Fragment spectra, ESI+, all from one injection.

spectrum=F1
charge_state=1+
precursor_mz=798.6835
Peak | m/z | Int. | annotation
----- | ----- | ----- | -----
1 | 264.268 | 21 | C18H34N+
2 | 600.606 | 12 | C41H78NO+ loss of C6H14O7
3 | 602.622 | 2 | 
4 | 618.618 | 45 | C41H80NO2+ loss of C6H12O6
5 | 636.629 | 8 | C41H82NO3+ loss of C6H10O5
6 | 684.200 | 6 | 
7 | 721.507 | 11 | 
8 | 780.670 | 100 | C47H90NO7+ loss of H2O
9 | 798.681 | 59 | C47H92NO8+ (precursor)
Result: C47H92NO8+; most likely C47H91NO8 as [M+H]+. No structure assigned. Likely class: Sphingolipids. Confidence 1.00. Retention time: 8.1 min.

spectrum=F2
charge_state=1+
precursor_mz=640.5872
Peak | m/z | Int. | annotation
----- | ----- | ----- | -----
1 | 264.270 | 11 | C18H34N+
2 | 339.290 | 24 | C21H39O3+
3 | 341.305 | 26 | C21H41O3+
4 | 586.594 | 3 | 
5 | 604.606 | 17 | 
6 | 605.551 | 100 | C39H73O4+ loss of H2O + NH3
7 | 622.618 | 2 | 
8 | 623.561 | 5 | C39H75O5+ loss of NH3
9 | 640.589 | 29 | C39H78NO5+ (precursor)
Result: [M+NH4]+ of DG 18:0_18:1, C39H74O5 (rule-based lipid annotation). Retention time: 8.4 min.

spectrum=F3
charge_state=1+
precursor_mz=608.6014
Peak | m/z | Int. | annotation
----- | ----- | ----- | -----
1 | 224.237 | 4 | 
2 | 236.237 | 45 | C16H30N+
3 | 250.254 | 13 | C17H32N+
4 | 254.247 | 6 | C16H32NO+
5 | 572.577 | 9 | C39H74NO+ loss of 2 H2O
6 | 590.587 | 100 | C39H76NO2+ loss of H2O
7 | 608.599 | 24 | C39H78NO3+ (precursor)
Result: Composition C39H78NO3+; not identified further. Likely class: Sphingolipids. Confidence 1.00. Retention time: 8.2 min.

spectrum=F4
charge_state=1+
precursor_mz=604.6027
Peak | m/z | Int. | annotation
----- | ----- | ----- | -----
1 | 236.237 | 4 | C16H30N+
2 | 250.250 | 2 | 
3 | 252.269 | 3 | C17H34N+
4 | 264.269 | 35 | C18H34N+
5 | 282.280 | 5 | C18H36NO+
6 | 301.142 | 16 | 
7 | 340.361 | 1 | 
8 | 369.352 | 2 | 
9 | 574.594 | 2 | C39H76NO+ loss of CH2O
10 | 579.292 | 2 | 
11 | 579.536 | 23 | 
12 | 586.593 | 8 | C40H76NO+ loss of H2O
13 | 604.605 | 100 | C40H78NO2+ (precursor)
Result: Composition C40H78NO2+; not identified further. Likely class: Sphingolipids. Confidence 0.97. Retention time: 8.4 min.

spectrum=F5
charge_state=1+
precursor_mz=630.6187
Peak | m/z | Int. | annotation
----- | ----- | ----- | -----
1 | 236.237 | 15 | C16H30N+
2 | 237.239 | 10 | 
3 | 252.268 | 3 | 
4 | 262.251 | 2 | 
5 | 264.269 | 33 | C18H34N+
6 | 265.271 | 9 | 
7 | 282.279 | 5 | C18H36NO+
8 | 575.602 | 2 | 
9 | 587.599 | 10 | 
10 | 605.524 | 3 | 
11 | 605.606 | 100 | 
12 | 612.615 | 3 | 
13 | 623.622 | 18 | 
14 | 630.619 | 79 | C42H80NO2+ (precursor)
Result: Composition C42H80NO2+; not identified further. Likely class: Sphingolipids. Confidence 1.00. Retention time: 8.5 min.

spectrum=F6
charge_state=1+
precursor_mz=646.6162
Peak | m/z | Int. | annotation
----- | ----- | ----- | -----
1 | 250.250 | 4 | 
2 | 252.266 | 3 | 
3 | 262.252 | 60 | C18H32N+
4 | 264.269 | 27 | C18H34N+
5 | 280.260 | 6 | 
6 | 282.278 | 4 | C18H36NO+
7 | 584.575 | 5 | C40H74NO+ loss of C2H6O2
8 | 598.588 | 4 | 
9 | 600.641 | 3 | 
10 | 602.587 | 63 | C40H76NO2+ loss of C2H4O
11 | 610.592 | 6 | C42H76NO+ loss of 2 H2O
12 | 610.620 | 3 | 
13 | 620.592 | 14 | C40H78NO3+ loss of C2H2
14 | 620.637 | 2 | 
15 | 628.601 | 100 | C42H78NO2+ loss of H2O
16 | 646.615 | 34 | C42H80NO3+ (precursor)
Result: C42H80NO3+; most likely C42H79NO3 as [M+H]+. No structure assigned. Likely class: Sphingolipids. Confidence 0.95. Retention time: 8.1 min.

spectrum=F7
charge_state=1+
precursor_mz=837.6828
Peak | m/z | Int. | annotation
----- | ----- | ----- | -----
1 | 654.617 | 15 | 
2 | 762.634 | 1 | 
3 | 778.609 | 33 | C44H86NNaO6P+ loss of C3H9N
4 | 808.592 | 1 | 
5 | 813.680 | 1 | 
6 | 820.679 | 3 | 
7 | 821.706 | 6 | 
8 | 835.014 | 2 | 
9 | 837.682 | 100 | C47H95N2NaO6P+ (precursor)
Result: [M+Na]+ of SM 42:1;O2, C47H95N2O6P. Confidence 0.92. Retention time: 8.1 min.

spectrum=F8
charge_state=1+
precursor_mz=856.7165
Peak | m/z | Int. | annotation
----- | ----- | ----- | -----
1 | 184.073 | 18 | C5H15NO4P+
2 | 339.293 | 1 | 
3 | 369.343 | 1 | 
4 | 413.264 | 17 | 
5 | 537.388 | 1 | C28H58O7P+
6 | 577.420 | 1 | 
7 | 588.610 | 2 | C40H78NO+
8 | 606.621 | 8 | C40H80NO2+
9 | 606.680 | 1 | 
10 | 633.580 | 7 | C41H77O4+
11 | 650.657 | 1 | 
12 | 658.652 | 1 | 
13 | 668.480 | 1 | 
14 | 668.573 | 1 | 
15 | 668.637 | 4 | 
16 | 673.559 | 7 | 
17 | 673.626 | 23 | 
18 | 743.447 | 1 | 
19 | 743.562 | 9 | 
20 | 791.540 | 1 | 
21 | 803.543 | 7 | 
22 | 803.612 | 1 | 
23 | 803.643 | 1 | 
24 | 803.685 | 5 | C47H96O7P+ loss of C3H3N
25 | 821.663 | 1 | 
26 | 838.712 | 2 | 
27 | 839.688 | 1 | C50H96O7P+ loss of NH3
28 | 856.715 | 100 | C50H99NO7P+ (precursor)
Result: [M+H]+ of PC O-42:2, C50H98NO7P (rule-based lipid annotation). Retention time: 8.6 min.

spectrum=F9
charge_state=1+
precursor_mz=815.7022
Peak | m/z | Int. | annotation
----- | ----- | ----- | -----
1 | 86.097 | 1 | 
2 | 124.999 | 3 | 
3 | 184.072 | 43 | C5H15NO4P+
4 | 184.856 | 3 | 
5 | 184.962 | 2 | 
6 | 185.064 | 3 | 
7 | 185.167 | 2 | 
8 | 614.622 | 1 | 
9 | 738.613 | 1 | 
10 | 797.691 | 13 | C47H94N2O5P+ loss of H2O
11 | 803.697 | 1 | 
12 | 813.103 | 6 | 
13 | 815.699 | 100 | C47H96N2O6P+ (precursor)
Result: SM 42:1;O2, C47H95N2O6P, [M+H]+; sphingomyelin by its class-specific fragments. Retention time: 8.1 min.

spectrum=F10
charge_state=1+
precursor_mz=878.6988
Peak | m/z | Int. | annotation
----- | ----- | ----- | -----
1 | 184.074 | 14 | C5H15NO4P+
2 | 185.075 | 1 | 
3 | 301.142 | 6 | 
4 | 341.305 | 2 | C21H41O3+
5 | 413.268 | 15 | 
6 | 600.570 | 1 | C40H74NO2+
7 | 603.537 | 8 | C39H71O4+
8 | 603.592 | 2 | 
9 | 621.612 | 1 | 
10 | 627.534 | 2 | C41H71O4+
11 | 645.547 | 1 | 
12 | 662.576 | 3 | 
13 | 679.504 | 1 | 
14 | 679.606 | 14 | C46H79O3+ loss of C6H18NO4P
15 | 691.422 | 3 | 
16 | 691.612 | 1 | C44H84O3P+ loss of C8H13NO4
17 | 837.687 | 1 | 
18 | 878.701 | 100 | C52H97NO7P+ (precursor)
Result: ether phosphatidylcholine; PC O-44:5; C52H96NO7P; [M+H]+. Retention time: 8.1 min.

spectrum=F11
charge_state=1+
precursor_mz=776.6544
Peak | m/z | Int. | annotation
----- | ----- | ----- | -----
1 | 184.073 | 29 | C5H15NO4P+
2 | 315.270 | 2 | C22H35O+
3 | 339.289 | 3 | C21H39O3+
4 | 369.355 | 2 | 
5 | 389.303 | 2 | C25H41O3+
6 | 579.532 | 9 | C37H71O4+ loss of C7H20NO3P
7 | 580.539 | 2 | 
8 | 601.517 | 5 | 
9 | 617.509 | 20 | 
10 | 643.524 | 31 | 
11 | 652.546 | 3 | 
12 | 652.626 | 2 | 
13 | 653.554 | 24 | 
14 | 653.607 | 2 | 
15 | 653.632 | 2 | 
16 | 671.563 | 13 | 
17 | 678.492 | 3 | 
18 | 678.636 | 3 | C43H84NO4+ loss of CH7O3P
19 | 678.669 | 3 | C44H88NO3+ loss of H3PO4
20 | 688.534 | 4 | 
21 | 688.586 | 13 | 
22 | 699.381 | 2 | 
23 | 699.500 | 25 | 
24 | 703.464 | 2 | 
25 | 703.567 | 29 | C40H80O7P+ loss of C4H11N
26 | 716.461 | 3 | 
27 | 720.540 | 3 | 
28 | 776.649 | 100 | C44H91NO7P+ (precursor)
Result: Lipid: PC O-36:0 (C44H90NO7P, [M+H]+). Retention time: 8.0 min.

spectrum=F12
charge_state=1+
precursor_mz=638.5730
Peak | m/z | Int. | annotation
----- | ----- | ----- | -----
1 | 265.254 | 4 | 
2 | 339.291 | 86 | C21H39O3+
3 | 576.577 | 4 | 
4 | 602.582 | 2 | 
5 | 603.536 | 100 | C39H71O4+ loss of H2O + NH3
6 | 621.549 | 17 | C39H73O5+ loss of NH3
7 | 638.575 | 46 | C39H76NO5+ (precursor)
Result: [M+NH4]+ of DG 18:1_18:1, C39H72O5 (rule-based lipid annotation). Retention time: 8.0 min.

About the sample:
Method: QTOF positive mode
Run type: pooled QC
Project: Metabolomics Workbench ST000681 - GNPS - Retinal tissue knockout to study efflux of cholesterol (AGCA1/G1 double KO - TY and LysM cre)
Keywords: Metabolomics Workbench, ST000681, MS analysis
